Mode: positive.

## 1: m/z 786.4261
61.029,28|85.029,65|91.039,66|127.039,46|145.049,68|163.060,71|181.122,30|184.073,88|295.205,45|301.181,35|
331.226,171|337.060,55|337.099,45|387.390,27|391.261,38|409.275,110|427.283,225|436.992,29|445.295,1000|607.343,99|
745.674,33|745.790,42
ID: C39H64NO15+; most likely C39H60O15 as [M+NH4]+. No structure assigned. Class: Steroids and steroid derivatives. (p = 0.97). Retention time: 6.6 min.
Peak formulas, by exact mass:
85.029 C4H5O2+
91.039 C3H7O3+
127.039 C6H7O3+
145.049 C6H9O4+
163.060 C6H11O5+
295.205 C21H27O+
331.226 C21H31O3+
337.060 C8H17O14+
337.099 C9H21O13+
409.275 C27H37O3+
427.283 C27H39O4+
445.295 C27H41O5+

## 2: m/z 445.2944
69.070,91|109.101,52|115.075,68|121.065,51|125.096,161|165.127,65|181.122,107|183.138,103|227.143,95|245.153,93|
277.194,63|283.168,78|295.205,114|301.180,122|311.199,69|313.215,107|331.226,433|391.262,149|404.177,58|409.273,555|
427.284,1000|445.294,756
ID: Composition C27H41O5+; not identified further. (p = 1.00). Retention time: 6.6 min.
Peak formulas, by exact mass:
69.070 C5H9+
109.101 C8H13+
115.075 C6H11O2+
121.065 C8H9O+
125.096 C8H13O+
165.127 C11H17O+
181.122 C11H17O2+
183.138 C11H19O2+
227.143 C16H19O+
245.153 C16H21O2+
283.168 C19H23O2+
295.205 C21H27O+
301.180 C19H25O3+
311.199 C21H27O2+
313.215 C21H29O2+
331.226 C21H31O3+
391.262 C27H35O2+
409.273 C27H37O3+
427.284 C27H39O4+
445.294 precursor

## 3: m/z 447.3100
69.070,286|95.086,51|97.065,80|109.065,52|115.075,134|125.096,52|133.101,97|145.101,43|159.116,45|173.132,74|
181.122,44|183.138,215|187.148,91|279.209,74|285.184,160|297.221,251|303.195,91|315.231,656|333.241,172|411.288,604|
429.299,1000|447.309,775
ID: Composition C27H43O5+; not identified further. (p = 1.00). Retention time: 6.7 min.
Peak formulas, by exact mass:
69.070 C5H9+
95.086 C7H11+
97.065 C6H9O+
109.065 C7H9O+
115.075 C6H11O2+
125.096 C8H13O+
133.101 C10H13+
145.101 C11H13+
159.116 C12H15+
173.132 C13H17+
181.122 C11H17O2+
183.138 C11H19O2+
187.148 C14H19+
285.184 C19H25O2+
297.221 C21H29O+
303.195 C19H27O3+
315.231 C21H31O2+
333.241 C21H33O3+
411.288 C27H39O3+
429.299 C27H41O4+
447.309 precursor

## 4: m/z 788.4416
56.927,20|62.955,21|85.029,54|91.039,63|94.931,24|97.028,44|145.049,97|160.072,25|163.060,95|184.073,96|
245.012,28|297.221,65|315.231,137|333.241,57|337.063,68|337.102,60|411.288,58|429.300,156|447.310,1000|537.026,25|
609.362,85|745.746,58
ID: C39H66NO15+; most likely C39H62O15 as [M+NH4]+. No structure assigned. Class: Steroids and steroid derivatives. (p = 0.98). Retention time: 6.7 min.
Ranked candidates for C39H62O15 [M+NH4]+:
CC1CCC2(OC1)OC1CC3C4CCC5CC(OC6OC(CO)C(OC7OC(CO)C(O)C(O)C7O)C(O)C6O)C(O)CC5(C)C4CC(=O)C3(C)C1C2C (in silico): 11%
CC1CCC2(OC1)OC1CC3C4CCC5CC(OC6OC(CO)C(OC7OC(CO)C(O)C(O)C7O)C(O)C6O)CCC5(C)C4C(=O)C(O)C3(C)C1C2C: 5%
not listed: 84%
Peak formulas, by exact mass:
85.029 C4H5O2+
91.039 C3H7O3+
97.028 C5H5O2+
145.049 C6H9O4+
163.060 C6H11O5+
297.221 C21H29O+
315.231 C21H31O2+
333.241 C21H33O3+
337.063 C8H17O14+
411.288 C27H39O3+
429.300 C27H41O4+
447.310 C27H43O5+
609.362 C33H53O10+

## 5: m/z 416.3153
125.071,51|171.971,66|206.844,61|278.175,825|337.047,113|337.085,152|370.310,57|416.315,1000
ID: Composition C26H42NO3+; not identified further. (p = 0.92). Retention time: 6.7 min.
Ranked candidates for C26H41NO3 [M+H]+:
CCOc1cc(=O)n(CCCO)c2c1CC(CC=C(C)CCC=C(C)C)C(C)(C)C2: 6%
CCOC(=O)CCN1CCCC(c2ccc(OC3CCC(C(C)(C)C)CC3)cc2)C1: 4%
not listed: 90%
Peak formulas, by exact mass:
278.175 C16H24NO3+
370.310 C25H40NO+
416.315 precursor

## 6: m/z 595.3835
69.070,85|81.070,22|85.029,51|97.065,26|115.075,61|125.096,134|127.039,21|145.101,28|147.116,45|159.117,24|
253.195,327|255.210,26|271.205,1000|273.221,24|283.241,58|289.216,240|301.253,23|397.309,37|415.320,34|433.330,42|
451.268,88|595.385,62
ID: C33H55O9+; most likely C33H54O9 as [M+H]+. No structure assigned. Class: Steroids and steroid derivatives. (p = 0.96). Retention time: 6.8 min.
Peak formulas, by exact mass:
69.070 C5H9+
85.029 C4H5O2+
115.075 C6H11O2+
125.096 C8H13O+
147.116 C11H15+
253.195 C19H25+
271.205 C19H27O+
283.241 C21H31+
289.216 C19H29O2+
433.330 C27H45O4+
451.268 C25H39O7+
595.385 precursor

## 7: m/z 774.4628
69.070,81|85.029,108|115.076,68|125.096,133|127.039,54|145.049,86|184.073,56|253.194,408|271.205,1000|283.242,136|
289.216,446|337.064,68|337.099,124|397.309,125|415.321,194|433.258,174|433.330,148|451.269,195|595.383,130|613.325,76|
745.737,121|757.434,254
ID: C39H68NO14+; most likely C39H64O14 as [M+NH4]+. No structure assigned. Class: Steroids and steroid derivatives. (p = 0.95). Retention time: 6.8 min.
Peak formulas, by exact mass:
69.070 C5H9+
85.029 C4H5O2+
115.076 C6H11O2+
125.096 C8H13O+
127.039 C6H7O3+
145.049 C6H9O4+
253.194 C19H25+
271.205 C19H27O+
283.242 C21H31+
289.216 C19H29O2+
337.099 C9H21O13+
397.309 C27H41O2+
415.321 C27H43O3+
433.258 C25H37O6+
433.330 C27H45O4+
451.269 C25H39O7+
595.383 C33H55O9+
613.325 C31H49O12+
757.434 C39H65O14+

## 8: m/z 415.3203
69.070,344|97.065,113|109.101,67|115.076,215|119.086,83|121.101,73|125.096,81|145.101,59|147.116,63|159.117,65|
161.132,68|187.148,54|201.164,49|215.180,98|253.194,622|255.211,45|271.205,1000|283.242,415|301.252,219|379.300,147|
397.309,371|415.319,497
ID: Composition C27H43O3+; not identified further. May be an in-source fragment. (p = 1.00) May be an in-source fragment of scan 7. Retention time: 6.8 min.
Peak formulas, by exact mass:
69.070 C5H9+
97.065 C6H9O+
109.101 C8H13+
115.076 C6H11O2+
119.086 C9H11+
121.101 C9H13+
125.096 C8H13O+
145.101 C11H13+
147.116 C11H15+
159.117 C12H15+
161.132 C12H17+
187.148 C14H19+
201.164 C15H21+
215.180 C16H23+
253.194 C19H25+
255.211 C19H27+
271.205 C19H27O+
283.242 C21H31+
301.252 C21H33O+
379.300 C27H39O+
397.309 C27H41O2+
415.319 precursor

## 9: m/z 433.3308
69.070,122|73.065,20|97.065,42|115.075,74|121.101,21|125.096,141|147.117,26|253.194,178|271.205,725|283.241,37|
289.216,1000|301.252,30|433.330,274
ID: Composition C27H45O4+; not identified further. Class: Prenol lipids. (p = 1.00). Retention time: 6.8 min.
Peak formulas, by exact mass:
69.070 C5H9+
97.065 C6H9O+
115.075 C6H11O2+
125.096 C8H13O+
271.205 C19H27O+
289.216 C19H29O2+
433.330 precursor

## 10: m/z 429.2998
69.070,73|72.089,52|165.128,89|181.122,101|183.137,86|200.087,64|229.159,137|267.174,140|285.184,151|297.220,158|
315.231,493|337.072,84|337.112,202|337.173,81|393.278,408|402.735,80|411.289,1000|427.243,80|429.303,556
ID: Not annotated. Retention time: 7.0 min.

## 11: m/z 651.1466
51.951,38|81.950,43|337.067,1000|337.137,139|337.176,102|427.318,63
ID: Not annotated. Retention time: 7.1 min.

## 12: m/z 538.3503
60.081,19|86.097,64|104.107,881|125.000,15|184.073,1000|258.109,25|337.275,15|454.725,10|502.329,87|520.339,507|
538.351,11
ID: [M+H]+ of LPC 18:1;O, C26H52NO8P. (p = 0.90). Retention time: 7.2 min.
Peak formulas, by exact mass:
86.097 C5H12N+
104.107 C5H14NO+
184.073 C5H15NO4P+
502.329 C26H49NO6P+
520.339 C26H51NO7P+
538.351 precursor

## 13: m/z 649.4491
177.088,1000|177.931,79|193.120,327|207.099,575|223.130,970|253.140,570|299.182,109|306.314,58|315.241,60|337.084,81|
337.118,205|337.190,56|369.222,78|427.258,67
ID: Unknown. Retention time: 7.2 min.

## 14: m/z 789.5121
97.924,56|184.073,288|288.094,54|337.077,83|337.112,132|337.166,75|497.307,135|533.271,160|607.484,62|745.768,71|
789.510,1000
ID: Unassigned. Retention time: 7.2 min.

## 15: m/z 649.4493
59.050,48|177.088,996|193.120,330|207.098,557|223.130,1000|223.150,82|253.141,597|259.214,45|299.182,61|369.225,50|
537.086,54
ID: Not annotated. Retention time: 7.3 min.

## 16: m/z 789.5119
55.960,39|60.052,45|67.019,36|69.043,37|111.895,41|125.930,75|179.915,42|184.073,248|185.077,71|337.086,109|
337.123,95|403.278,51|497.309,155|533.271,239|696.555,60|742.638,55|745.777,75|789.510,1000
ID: Not annotated. Retention time: 7.3 min.

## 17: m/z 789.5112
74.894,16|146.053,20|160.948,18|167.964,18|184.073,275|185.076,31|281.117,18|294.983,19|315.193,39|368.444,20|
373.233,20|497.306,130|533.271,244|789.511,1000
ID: Unknown. Retention time: 7.4 min.

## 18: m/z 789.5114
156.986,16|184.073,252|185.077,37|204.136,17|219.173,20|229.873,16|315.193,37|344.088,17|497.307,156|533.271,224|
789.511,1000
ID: Unassigned. Retention time: 7.4 min.

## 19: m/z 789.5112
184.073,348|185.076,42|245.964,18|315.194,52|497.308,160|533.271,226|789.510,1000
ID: Unassigned. Retention time: 7.4 min.

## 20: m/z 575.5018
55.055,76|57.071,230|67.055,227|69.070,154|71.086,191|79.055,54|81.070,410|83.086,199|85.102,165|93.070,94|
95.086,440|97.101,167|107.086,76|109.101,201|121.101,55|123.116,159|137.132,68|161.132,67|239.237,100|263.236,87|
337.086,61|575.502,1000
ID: Composition C37H67O4+; not identified further. Class: Glycerolipids. (p = 1.00). Retention time: 7.5 min.
Peak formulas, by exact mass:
55.055 C4H7+
57.071 C4H9+
67.055 C5H7+
69.070 C5H9+
71.086 C5H11+
79.055 C6H7+
81.070 C6H9+
83.086 C6H11+
85.102 C6H13+
93.070 C7H9+
95.086 C7H11+
97.101 C7H13+
107.086 C8H11+
109.101 C8H13+
121.101 C9H13+
123.116 C9H15+
137.132 C10H17+
161.132 C12H17+
239.237 C16H31O+
263.236 C18H31O+
575.502 precursor

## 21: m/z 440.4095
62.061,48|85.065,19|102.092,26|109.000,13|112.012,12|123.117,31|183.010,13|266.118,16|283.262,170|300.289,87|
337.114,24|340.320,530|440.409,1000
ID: C27H54NO3+; most likely C27H53NO3 as [M+H]+. No structure assigned. Class: Fatty Acyls. (p = 0.96). Retention time: 7.5 min.
Ranked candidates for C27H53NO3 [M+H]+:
CCCCCCCCCCCCCCCC(=O)OCCN1C(C)(C)CC(O)CC1(C)C (in silico): 20%
not listed: 80%
Peak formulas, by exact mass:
62.061 C2H8NO+
102.092 C5H12NO+
123.117 C9H15+
283.262 C18H35O2+
300.289 C18H38NO2+
340.320 C21H42NO2+
440.409 precursor

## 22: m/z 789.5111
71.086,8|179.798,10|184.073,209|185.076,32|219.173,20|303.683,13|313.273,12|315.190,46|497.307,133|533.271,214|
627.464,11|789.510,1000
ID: Unassigned. Retention time: 7.5 min.

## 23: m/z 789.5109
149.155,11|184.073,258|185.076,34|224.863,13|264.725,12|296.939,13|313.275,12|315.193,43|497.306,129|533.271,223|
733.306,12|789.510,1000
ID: No confident match or formula. Retention time: 7.6 min.

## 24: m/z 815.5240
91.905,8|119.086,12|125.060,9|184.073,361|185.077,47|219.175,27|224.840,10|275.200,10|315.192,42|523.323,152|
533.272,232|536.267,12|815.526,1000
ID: Unassigned. Retention time: 7.9 min.

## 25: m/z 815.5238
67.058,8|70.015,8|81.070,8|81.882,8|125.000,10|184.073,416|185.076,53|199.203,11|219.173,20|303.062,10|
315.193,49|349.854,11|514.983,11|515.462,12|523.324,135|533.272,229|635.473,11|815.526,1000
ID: Unknown. Retention time: 7.9 min.

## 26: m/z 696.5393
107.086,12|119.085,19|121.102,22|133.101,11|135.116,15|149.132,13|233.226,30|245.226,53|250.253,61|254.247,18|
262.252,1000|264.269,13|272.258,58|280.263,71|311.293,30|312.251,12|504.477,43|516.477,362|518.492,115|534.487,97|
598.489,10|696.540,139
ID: C40H74NO8+; most likely C40H73NO8 as [M+H]+. No structure assigned. Class: Sphingolipids. (p = 0.97). Retention time: 8.1 min.
Peak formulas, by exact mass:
245.226 C18H29+
250.253 C17H32N+
262.252 C18H32N+
272.258 C16H34NO2+
280.263 C18H34NO+
504.477 C33H62NO2+
516.477 C34H62NO2+
518.492 C34H64NO2+
534.487 C34H64NO3+
696.540 precursor

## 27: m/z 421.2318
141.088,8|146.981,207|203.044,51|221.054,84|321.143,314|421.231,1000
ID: C18H39NaO7P+; most likely C18H39O7P as [M+Na]+. No structure assigned. Class: Organic phosphoric acids and derivatives. (p = 1.00). Retention time: 8.2 min.
Ranked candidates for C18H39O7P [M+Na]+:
Tri(butoxyethyl)phosphate, CCCCOCCOP(=O)(OCCOCCCC)OCCOCCCC: 17%
not listed: 83%
Peak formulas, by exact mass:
146.981 C2H5NaO4P+
203.044 C6H13NaO4P+
221.054 C6H15NaO5P+
321.143 C12H27NaO6P+
421.231 precursor

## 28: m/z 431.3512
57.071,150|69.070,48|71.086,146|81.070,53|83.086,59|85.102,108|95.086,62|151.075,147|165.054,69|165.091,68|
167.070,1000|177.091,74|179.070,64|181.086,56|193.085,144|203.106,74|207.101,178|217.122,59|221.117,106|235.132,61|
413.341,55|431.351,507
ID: Composition C28H47O3+; not identified further. Class: Prenol lipids. (p = 0.99). Retention time: 8.2 min.
Peak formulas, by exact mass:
57.071 C4H9+
69.070 C5H9+
71.086 C5H11+
81.070 C6H9+
83.086 C6H11+
85.102 C6H13+
95.086 C7H11+
151.075 C9H11O2+
165.054 C9H9O3+
165.091 C10H13O2+
167.070 C9H11O3+
177.091 C11H13O2+
179.070 C10H11O3+
181.086 C10H13O3+
193.085 C11H13O3+
203.106 C13H15O2+
207.101 C12H15O3+
217.122 C14H17O2+
221.117 C13H17O3+
235.132 C14H19O3+
413.341 C28H45O2+
431.351 precursor

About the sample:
Sample origin: Salvia apiana
Mass spectrometer: Orbitrap Fusion
Sample: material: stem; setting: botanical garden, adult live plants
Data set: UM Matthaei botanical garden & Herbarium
Keywords: Plant peptides
MassIVE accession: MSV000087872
